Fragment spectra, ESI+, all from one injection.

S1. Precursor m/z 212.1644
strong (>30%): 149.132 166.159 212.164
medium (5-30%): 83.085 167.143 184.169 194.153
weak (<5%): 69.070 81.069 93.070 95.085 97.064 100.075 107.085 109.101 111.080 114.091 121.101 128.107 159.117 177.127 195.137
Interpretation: The ion is C12H22NO2+. tR 5.7 min.
Annotated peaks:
  69.070: C5H9+
  81.069: C6H9+
  83.085: C6H11+
  93.070: C7H9+
  95.085: C7H11+
  97.064: C6H9O+
  100.075: C5H10NO+
  107.085: C8H11+
  109.101: C8H13+
  111.080: C7H11O+
  114.091: C6H12NO+ (loss of C6H10O)
  121.101: C9H13+ (loss of C3H9NO2)
  128.107: C7H14NO+ (loss of C5H8O)
  149.132: C11H17+ (loss of CH5NO2)
  159.117: C12H15+ (loss of 2 H2O + NH3)
  166.159: C11H20N+ (loss of CH2O2)
  167.143: C11H19O+ (loss of CH3NO)
  177.127: C12H17O+ (loss of H2O + NH3)
  184.169: C11H22NO+ (loss of CO)
  194.153: C12H20NO+ (loss of H2O)
  195.137: C12H19O2+ (loss of NH3)
  212.164: C12H22NO2+ precursor

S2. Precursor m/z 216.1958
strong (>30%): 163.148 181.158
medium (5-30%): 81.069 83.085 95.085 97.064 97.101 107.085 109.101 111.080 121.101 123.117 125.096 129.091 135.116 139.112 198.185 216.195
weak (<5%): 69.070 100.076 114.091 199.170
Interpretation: The ion is C12H26NO2+. tR 5.9 min.
Annotated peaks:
  69.070: C5H9+
  81.069: C6H9+
  83.085: C6H11+
  95.085: C7H11+
  97.064: C6H9O+
  97.101: C7H13+
  100.076: C5H10NO+
  107.085: C8H11+
  109.101: C8H13+
  111.080: C7H11O+
  121.101: C9H13+ (loss of C3H13NO2)
  123.117: C9H15+ (loss of C3H11NO2)
  129.091: C7H13O2+ (loss of C5H13N)
  135.116: C10H15+ (loss of C2H11NO2)
  139.112: C9H15O+ (loss of C3H11NO)
  163.148: C12H19+ (loss of 2 H2O + NH3)
  181.158: C12H21O+ (loss of H2O + NH3)
  198.185: C12H24NO+ (loss of H2O)
  216.195: C12H26NO2+ precursor

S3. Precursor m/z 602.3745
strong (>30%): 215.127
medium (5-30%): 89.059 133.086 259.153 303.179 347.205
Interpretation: C27H56NO13+; most likely C27H52O13 as [M+NH4]+. No structure assigned. tR 6.0 min.
Annotated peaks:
  89.059: C4H9O2+
  133.086: C6H13O3+
  215.127: C11H19O4+
  259.153: C13H23O5+
  303.179: C15H27O6+
Ranked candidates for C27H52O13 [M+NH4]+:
  O=C(O)CCCCCCCC(=O)OCCOCCOCCOCCOCCOCCOCCOCCOCCO (in silico) (0.15)
  O=C(CCCCCCCC(=O)OCCOCCOCCOCCOCCO)OCCOCCOCCOCCO (in silico) (0.07)
  other (0.78)

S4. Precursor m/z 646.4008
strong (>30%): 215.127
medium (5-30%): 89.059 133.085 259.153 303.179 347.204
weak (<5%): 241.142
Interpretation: C29H60NO14+; most likely C29H56O14 as [M+NH4]+. No structure assigned. tR 6.1 min.
Annotated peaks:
  89.059: C4H9O2+
  133.085: C6H13O3+
  215.127: C11H19O4+
  241.142: C13H21O4+
  259.153: C13H23O5+
  303.179: C15H27O6+
  347.204: C17H31O7+
Ranked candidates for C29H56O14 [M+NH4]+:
  O=C(O)CCCCCCCC(=O)OCCOCCOCCOCCOCCOCCOCCOCCOCCOCCO (in silico) (0.16)
  other (0.84)

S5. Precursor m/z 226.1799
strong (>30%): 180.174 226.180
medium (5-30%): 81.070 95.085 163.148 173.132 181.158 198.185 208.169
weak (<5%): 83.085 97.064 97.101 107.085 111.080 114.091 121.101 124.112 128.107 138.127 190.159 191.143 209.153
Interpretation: The ion is C13H24NO2+. tR 6.4 min.
Annotated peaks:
  81.070: C6H9+
  83.085: C6H11+
  95.085: C7H11+
  97.064: C6H9O+
  97.101: C7H13+
  107.085: C8H11+
  111.080: C7H11O+
  114.091: C6H12NO+
  121.101: C9H13+
  124.112: C8H14N+
  128.107: C7H14NO+ (loss of C6H10O)
  138.127: C9H16N+ (loss of C4H8O2)
  163.148: C12H19+ (loss of CH5NO2)
  173.132: C13H17+ (loss of 2 H2O + NH3)
  180.174: C12H22N+ (loss of CH2O2)
  181.158: C12H21O+ (loss of CH3NO)
  190.159: C13H20N+ (loss of 2 H2O)
  191.143: C13H19O+ (loss of H2O + NH3)
  198.185: C12H24NO+ (loss of CO)
  208.169: C13H22NO+ (loss of H2O)
  209.153: C13H21O2+ (loss of NH3)
  226.180: C13H24NO2+ precursor

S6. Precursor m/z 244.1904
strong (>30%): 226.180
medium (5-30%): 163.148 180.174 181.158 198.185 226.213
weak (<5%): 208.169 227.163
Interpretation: C13H26NO3+; most likely C13H25NO3 as [M+H]+. No structure assigned. tR 6.4 min.
Annotated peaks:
  163.148: C12H19+ (loss of CH7NO3)
  180.174: C12H22N+ (loss of CH2O2 + H2O)
  181.158: C12H21O+ (loss of CH5NO2)
  198.185: C12H24NO+ (loss of CH2O2)
  208.169: C13H22NO+ (loss of 2 H2O)
  226.180: C13H24NO2+ (loss of H2O)
  227.163: C13H23O3+ (loss of NH3)
Ranked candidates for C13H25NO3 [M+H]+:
  13-amino-13-oxotridecanoic acid, NC(=O)CCCCCCCCCCCC(=O)O (in silico) (0.08)
  N-Undecanoylglycine, CCCCCCCCCCC(=O)NCC(=O)O (0.05)
  NCCCC(=O)CCCCCCCCC(=O)O (in silico) (0.04)
  other (0.83)

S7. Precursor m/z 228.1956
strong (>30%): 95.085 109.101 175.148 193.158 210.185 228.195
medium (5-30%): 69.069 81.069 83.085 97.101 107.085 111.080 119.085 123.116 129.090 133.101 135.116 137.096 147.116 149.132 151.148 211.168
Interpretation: The ion is C13H26NO2+. Class: Fatty Acyls. tR 7.1 min.
Annotated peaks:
  69.069: C5H9+
  81.069: C6H9+
  83.085: C6H11+
  95.085: C7H11+
  97.101: C7H13+
  107.085: C8H11+
  109.101: C8H13+
  111.080: C7H11O+
  119.085: C9H11+
  123.116: C9H15+
  129.090: C7H13O2+ (loss of C6H13N)
  133.101: C10H13+ (loss of C3H13NO2)
  135.116: C10H15+ (loss of C3H11NO2)
  147.116: C11H15+ (loss of C2H11NO2)
  149.132: C11H17+ (loss of C2H9NO2)
  151.148: C11H19+ (loss of C2H7NO2)
  175.148: C13H19+ (loss of 2 H2O + NH3)
  193.158: C13H21O+ (loss of H2O + NH3)
  210.185: C13H24NO+ (loss of H2O)
  211.168: C13H23O2+ (loss of NH3)
  228.195: C13H26NO2+ precursor

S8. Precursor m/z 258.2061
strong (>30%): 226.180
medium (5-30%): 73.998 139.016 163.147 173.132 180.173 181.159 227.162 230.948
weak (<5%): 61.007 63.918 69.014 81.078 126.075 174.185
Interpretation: C14H28NO3+; most likely C14H27NO3 as [M+H]+. No structure assigned. tR 8.0 min.
Annotated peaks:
  163.147: C12H19+ (loss of C2H9NO3)
  173.132: C13H17+ (loss of CH11NO3)
  174.185: C10H24NO+ (loss of C4H4O2)
  180.173: C12H22N+ (loss of C2H6O3)
  181.159: C12H21O+ (loss of C2H7NO2)
  226.180: C13H24NO2+ (loss of CH4O)
Ranked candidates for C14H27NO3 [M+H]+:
  COC(=O)CCCCCCCCCCCC(N)=O (in silico) (0.08)
  14-amino-14-oxotetradecanoic acid, NC(=O)CCCCCCCCCCCCC(=O)O (in silico) (0.03)
  other (0.89)

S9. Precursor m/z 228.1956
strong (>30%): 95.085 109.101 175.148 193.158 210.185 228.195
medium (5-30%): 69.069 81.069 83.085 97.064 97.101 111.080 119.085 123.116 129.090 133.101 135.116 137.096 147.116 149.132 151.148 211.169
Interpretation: The ion is C13H26NO2+. tR 8.2 min.
Annotated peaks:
  69.069: C5H9+
  81.069: C6H9+
  83.085: C6H11+
  95.085: C7H11+
  97.064: C6H9O+
  97.101: C7H13+
  109.101: C8H13+
  111.080: C7H11O+
  119.085: C9H11+
  123.116: C9H15+
  129.090: C7H13O2+ (loss of C6H13N)
  133.101: C10H13+ (loss of C3H13NO2)
  135.116: C10H15+ (loss of C3H11NO2)
  147.116: C11H15+ (loss of C2H11NO2)
  149.132: C11H17+ (loss of C2H9NO2)
  151.148: C11H19+ (loss of C2H7NO2)
  175.148: C13H19+ (loss of 2 H2O + NH3)
  193.158: C13H21O+ (loss of H2O + NH3)
  210.185: C13H24NO+ (loss of H2O)
  211.169: C13H23O2+ (loss of NH3)
  228.195: C13H26NO2+ precursor

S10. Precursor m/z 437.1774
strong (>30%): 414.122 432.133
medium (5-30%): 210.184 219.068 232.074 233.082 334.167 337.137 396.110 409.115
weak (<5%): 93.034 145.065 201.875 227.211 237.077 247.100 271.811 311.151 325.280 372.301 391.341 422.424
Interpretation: No annotation. tR 8.8 min.

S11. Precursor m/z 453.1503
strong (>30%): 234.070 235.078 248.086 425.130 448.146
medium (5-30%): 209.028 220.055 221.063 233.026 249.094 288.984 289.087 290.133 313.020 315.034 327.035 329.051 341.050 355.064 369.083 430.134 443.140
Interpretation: Unknown. tR 9.5 min.

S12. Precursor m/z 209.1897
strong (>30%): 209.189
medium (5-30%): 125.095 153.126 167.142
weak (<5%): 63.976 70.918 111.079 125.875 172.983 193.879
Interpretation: The ion is C14H25O+. tR 9.5 min.
Annotated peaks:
  125.095: C8H13O+ (loss of C6H12)
  153.126: C10H17O+ (loss of C4H8)
  167.142: C11H19O+ (loss of C3H6)
  209.189: C14H25O+ precursor
Ranked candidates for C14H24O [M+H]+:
  3-butyl-5-methyl-2-propylcyclohex-2-en-1-one, CCCCC1=C(CCC)C(=O)CC(C)C1 (0.16)
  2,4,4-trimethyl-3-(3-methylbutyl)cyclohex-2-en-1-one, CC1=C(CCC(C)C)C(C)(C)CCC1=O (0.09)
  CCC(C)CC1=CC(=O)CC(C(C)C)C1 (0.04)
  other (0.71)

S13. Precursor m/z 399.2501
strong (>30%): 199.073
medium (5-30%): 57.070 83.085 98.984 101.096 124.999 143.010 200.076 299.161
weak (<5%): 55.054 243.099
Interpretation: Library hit: Tri(butoxyethyl)phosphate; C18H39O7P; [M+H]+; CCCCOCCOP(=O)(OCCOCCCC)OCCOCCCC. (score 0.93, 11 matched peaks). tR 9.6 min.
Annotated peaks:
  57.070: C4H9+
  83.085: C6H11+
  98.984: H4O4P+
  101.096: C6H13O+
  124.999: C2H6O4P+
  143.010: C2H8O5P+
  199.073: C6H16O5P+
  243.099: C8H20O6P+
  299.161: C12H28O6P+

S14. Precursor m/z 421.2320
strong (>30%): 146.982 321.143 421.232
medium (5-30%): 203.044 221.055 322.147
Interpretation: C18H39NaO7P+; most likely C18H39O7P as [M+Na]+. No structure assigned. tR 9.6 min.
Annotated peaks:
  146.982: C2H5NaO4P+
  203.044: C6H13NaO4P+
  221.055: C6H15NaO5P+
  321.143: C12H27NaO6P+
  421.232: C18H39NaO7P+ precursor
Ranked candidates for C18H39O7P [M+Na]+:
  Tri(butoxyethyl)phosphate, CCCCOCCOP(=O)(OCCOCCCC)OCCOCCCC (0.17)
  other (0.83)

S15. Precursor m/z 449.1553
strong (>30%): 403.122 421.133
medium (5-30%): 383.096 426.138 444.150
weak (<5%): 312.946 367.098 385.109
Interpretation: No confident match or formula. tR 9.6 min.

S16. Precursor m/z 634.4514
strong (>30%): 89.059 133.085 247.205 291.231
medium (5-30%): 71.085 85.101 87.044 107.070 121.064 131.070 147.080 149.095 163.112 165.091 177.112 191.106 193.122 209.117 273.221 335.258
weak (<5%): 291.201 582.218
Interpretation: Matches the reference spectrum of Nonoxynol-9. Formula C33H60O10, ion [M+NH4]+, structure CCCCCCCCCc1ccc(OCCOCCOCCOCCOCCOCCOCCOCCOCCO)cc1. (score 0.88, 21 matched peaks). tR 9.9 min.
Annotated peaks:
  71.085: C5H11+ from *CCCCC
  85.101: C6H13+ from *CCCCCC
  87.044: C4H7O2+
  89.059: C4H9O2+ from *CCOCCO
  107.070: C4H11O3+ from *OCCOCCO
  121.064: C8H9O+
  131.070: C6H11O3+
  133.085: C6H13O3+ from *CCOCCOCCO
  147.080: C10H11O+
  149.095: C10H13O+
  163.112: C11H15O+
  165.091: C10H13O2+
  177.112: C8H17O4+ from *CCOCCOCCOCCO
  191.106: C12H15O2+
  193.122: C12H17O2+
  209.117: C12H17O3+
  247.205: C17H27O+ from *CCOc1ccc(CCCCCCCCC)cc1
  291.231: C19H31O2+ from *CCOCCOc1ccc(CCCCCCCCC)cc1
  335.258: C21H35O3+ from *CCOCCOCCOc1ccc(CCCCCCCCC)cc1

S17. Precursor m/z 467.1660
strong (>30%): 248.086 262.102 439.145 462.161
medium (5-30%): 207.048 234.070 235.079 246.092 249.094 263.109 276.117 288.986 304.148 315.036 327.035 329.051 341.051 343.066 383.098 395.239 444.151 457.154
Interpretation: No confident match or formula. tR 10.0 min.

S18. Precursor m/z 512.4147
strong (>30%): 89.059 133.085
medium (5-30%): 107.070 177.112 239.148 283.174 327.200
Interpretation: C26H58NO8+; most likely C26H54O8 as [M+NH4]+. No structure assigned. tR 10.1 min.
Annotated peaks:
  89.059: C4H9O2+
  107.070: C4H11O3+
  133.085: C6H13O3+
  177.112: C8H17O4+
  239.148: C10H23O6+
  283.174: C12H27O7+
  327.200: C14H31O8+
Ranked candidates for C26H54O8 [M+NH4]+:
  Dodecylheptaglycol, CCCCCCCCCCCCOCCOCCOCCOCCOCCOCCOCCO (0.30)
  CCCCCCCCCCC(C)OCCOCCOCCOCCOCCOCCOCCO (in silico) (0.05)
  other (0.65)

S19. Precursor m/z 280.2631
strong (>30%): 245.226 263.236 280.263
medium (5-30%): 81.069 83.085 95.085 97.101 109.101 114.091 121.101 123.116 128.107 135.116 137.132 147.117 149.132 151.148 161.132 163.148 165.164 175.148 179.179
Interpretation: The ion is C18H34NO+. tR 10.2 min.
Annotated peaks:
  81.069: C6H9+
  83.085: C6H11+
  95.085: C7H11+
  97.101: C7H13+
  109.101: C8H13+
  114.091: C6H12NO+
  121.101: C9H13+
  123.116: C9H15+
  128.107: C7H14NO+
  135.116: C10H15+
  137.132: C10H17+
  147.117: C11H15+
  149.132: C11H17+
  151.148: C11H19+
  163.148: C12H19+
  165.164: C12H21+
  179.179: C13H23+
  245.226: C18H29+ (loss of H2O + NH3)
  263.236: C18H31O+ (loss of NH3)
  280.263: C18H34NO+ precursor

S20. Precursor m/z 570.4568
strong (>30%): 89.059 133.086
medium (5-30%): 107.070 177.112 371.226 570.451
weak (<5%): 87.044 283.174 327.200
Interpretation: C29H64NO9+; most likely C29H60O9 as [M+NH4]+. No structure assigned. tR 10.3 min.
Annotated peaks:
  89.059: C4H9O2+
  107.070: C4H11O3+
  133.086: C6H13O3+
  177.112: C8H17O4+
  327.200: C14H31O8+
  371.226: C16H35O9+
  570.451: C29H64NO9+ precursor
Ranked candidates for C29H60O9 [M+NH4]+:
  CCCCCCCCCCCC(C)OCCOCCOCCOCCOCCOCCOCCOCCO (0.26)
  CCCCCCCCCCCCCOCCOCCOCCOCCOCCOCCOCCOCCO (0.14)
  CCCCCCCCCCC(CC)OCCOCCOCCOCCOCCOCCOCCOCCO (in silico) (0.04)
  CCCCCCC(CCCCCC)OCCOCCOCCOCCOCCOCCOCCOCCO (in silico) (0.03)
  other (0.53)

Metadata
Acquired on: LTQ Orbitrap Elite
Study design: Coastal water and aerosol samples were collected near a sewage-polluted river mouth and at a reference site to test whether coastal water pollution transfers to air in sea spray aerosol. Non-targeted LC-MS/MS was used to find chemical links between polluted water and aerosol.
Run details: run type: blank
Title: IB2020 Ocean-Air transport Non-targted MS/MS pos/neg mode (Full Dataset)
